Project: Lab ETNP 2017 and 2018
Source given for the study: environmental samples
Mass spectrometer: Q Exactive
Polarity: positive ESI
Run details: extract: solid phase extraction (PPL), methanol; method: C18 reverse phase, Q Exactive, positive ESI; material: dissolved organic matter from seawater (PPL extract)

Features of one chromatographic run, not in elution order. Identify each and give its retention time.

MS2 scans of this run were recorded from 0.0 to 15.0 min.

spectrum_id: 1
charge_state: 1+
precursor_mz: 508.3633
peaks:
124.1403=14
196.1329=99 <C11H18NO2+>
226.1431=16 <C12H20NO3+>
276.3451=15
350.0414=20
404.2797=138 <C24H38NO4+>
422.2914=44 <C24H40NO5+ (C5H10O lost)>
462.4401=15
490.3534=246 <C29H48NO5+ (H2O lost)>
508.3635=1000 <C29H50NO6+ (precursor)>
Assignment: Best ion formula, uncertain: C29H50NO6+. Estimated probability 0.87. RT = 590 s

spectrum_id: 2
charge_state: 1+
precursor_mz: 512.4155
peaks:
85.1014=40 <C6H13+>
87.0442=31 <C4H7O2+>
89.0598=1000 <C4H9O2+>
133.0860=718 <C6H13O3+>
177.1123=184 <C8H17O4+>
221.1384=33 <C10H21O5+>
239.1489=35 <C10H23O6+>
283.1750=31 <C12H27O7+>
327.2016=336 <C14H31O8+>
Assignment: Level 3: related to the [M+NH4]+ ion of Polidocanol, CCCCCCCCCCCCOCCOCCOCCOCCOCCOCCOCCOCCOCCO, with -C4H8O2 (-88.0524 Da). Formula C26H54O8, [M+NH4]+. The link is tentative. RT = 649 s

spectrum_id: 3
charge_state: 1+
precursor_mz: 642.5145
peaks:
83.0855=87 <C6H11+>
85.1013=132 <C6H13+>
89.0599=1000 <C4H9O2+>
95.0857=51 <C7H11+>
97.1014=66 <C7H13+>
111.1169=61 <C8H15+>
117.0909=61 <C6H13O2+>
133.0860=464 <C6H13O3+>
177.1122=167 <C8H17O4+>
400.9935=44
Assignment: Likely formula C33H68O10 ([M+NH4]+, ion C33H72NO10+). Estimated probability 0.95. RT = 694 s.
Candidates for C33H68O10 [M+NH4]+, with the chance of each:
CCCCCCCCCCCCCCCOCCOCCOCCOCCOCCOCCOCCOCCOCCO 0.51
something else 0.49

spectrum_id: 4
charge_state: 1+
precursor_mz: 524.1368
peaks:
96.0809=388 <C6H10N+>
98.0966=162 <C6H12N+>
202.1229=46
306.1710=50 <C18H20N5+>
418.9457=44
452.1421=46 <C19H21ClF2N7O2+ (CN2O2 lost)>
470.1501=480 <C20H18F2N9O3+ (H3ClO lost)>
488.1611=137 <C20H20F2N9O4+ (HCl lost)>
506.1256=238 <C20H19ClF2N9O3+ (H2O lost)>
524.1367=1000 <C20H21ClF2N9O4+ (precursor)>
Assignment: C20H21ClF2N9O4+ fits the precursor and fragments; [M+H]+ of C20H20ClF2N9O4. Structure not assigned. RT = 424 s

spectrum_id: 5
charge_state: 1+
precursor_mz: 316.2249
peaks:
81.0700=155 <C6H9+>
87.0442=75 <C4H7O2+>
88.0759=87 <C4H10NO+>
95.0857=106 <C7H11+>
106.0864=58 <C4H12NO2+>
113.0595=52 <C6H9O2+>
188.1156=80
249.1842=68 <C16H25O2+ (C2H6NNa lost)>
267.1950=105
316.2261=1000 <C18H31NNaO2+ (precursor)>
Assignment: The ion is C18H31NNaO2+. Another ion of the same compound would help confirm this. Estimated probability 0.97. RT = 611 s

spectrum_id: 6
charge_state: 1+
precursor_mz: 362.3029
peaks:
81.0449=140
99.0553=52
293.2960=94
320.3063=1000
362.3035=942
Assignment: The ion is C21H41NNaO2+. Another ion of the same compound would help confirm this. Estimated probability 0.93. RT = 679 s

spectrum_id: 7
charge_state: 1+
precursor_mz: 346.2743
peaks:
97.0648=67 <C6H9O+>
98.0965=44 <C6H12N+>
216.1749=494 <C15H22N+>
242.1903=22 <C17H24N+>
270.2224=23 <C19H28N+ (C3H8O2 lost)>
328.2643=197 <C22H34NO+ (H2O lost)>
346.2744=1000 <C22H36NO2+ (precursor)>
Assignment: Likely formula C22H35NO2 ([M+H]+, ion C22H36NO2+). Estimated probability 0.86. RT = 448 s

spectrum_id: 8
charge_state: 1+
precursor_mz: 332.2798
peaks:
87.0441=37
88.0758=154 <C4H10NO+>
102.0915=135 <C5H12NO+>
103.0390=180 <C4H7O3+>
256.2637=1000 <C16H34NO+ (C2H4O3 lost)>
332.2798=811 <C18H38NO4+ (precursor)>
Assignment: Best ion formula, uncertain: C18H38NO4+. Estimated probability 0.90. RT = 568 s
